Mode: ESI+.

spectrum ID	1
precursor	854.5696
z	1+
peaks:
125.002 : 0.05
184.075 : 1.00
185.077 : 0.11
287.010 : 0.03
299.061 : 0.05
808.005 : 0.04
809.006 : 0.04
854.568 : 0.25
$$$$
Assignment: Fragments are those of a phosphatidylcholine. Mass fits PC 42:10, C50H80NO8P, as [M+H]+. Observed at 768 s.

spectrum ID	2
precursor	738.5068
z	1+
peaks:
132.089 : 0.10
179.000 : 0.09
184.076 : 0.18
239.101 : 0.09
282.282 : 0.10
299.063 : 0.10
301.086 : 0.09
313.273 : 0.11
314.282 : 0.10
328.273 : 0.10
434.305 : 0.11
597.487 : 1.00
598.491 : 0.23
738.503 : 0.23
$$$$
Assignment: Ion formula C41H73NO8P+; adduct and structure open. Class: Glycerophospholipids. Observed at 762 s.

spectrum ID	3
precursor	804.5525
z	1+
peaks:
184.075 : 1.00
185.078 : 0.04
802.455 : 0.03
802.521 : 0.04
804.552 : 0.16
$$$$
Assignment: [M+H]+ of PC 38:7, C46H78NO8P. Observed at 788 s.

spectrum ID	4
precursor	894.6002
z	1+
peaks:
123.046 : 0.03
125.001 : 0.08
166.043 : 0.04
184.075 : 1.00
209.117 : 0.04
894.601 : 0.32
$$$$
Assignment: Precursor ion composition C53H85NO8P+; no structure assigned. Observed at 755 s.

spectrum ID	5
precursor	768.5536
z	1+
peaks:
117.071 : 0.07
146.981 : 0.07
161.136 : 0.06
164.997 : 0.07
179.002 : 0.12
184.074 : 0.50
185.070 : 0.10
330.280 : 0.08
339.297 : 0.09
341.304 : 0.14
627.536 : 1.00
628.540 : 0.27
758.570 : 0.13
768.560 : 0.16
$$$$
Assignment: Ion formula C43H79NO8P+; adduct and structure open. Observed at 781 s.

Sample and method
Source: Mus musculus
Acquired on: maXis 4G
Preparation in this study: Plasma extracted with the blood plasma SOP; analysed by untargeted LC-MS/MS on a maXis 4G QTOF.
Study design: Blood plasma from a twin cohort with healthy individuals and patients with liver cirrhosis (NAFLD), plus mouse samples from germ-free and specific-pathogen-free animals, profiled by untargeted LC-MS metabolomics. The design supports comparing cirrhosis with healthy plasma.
Sample: group: germ-free mouse
Data set: Nobel twin study blood plasma
Tags: blood, serum, twins, NAFLD, Cirrhosis
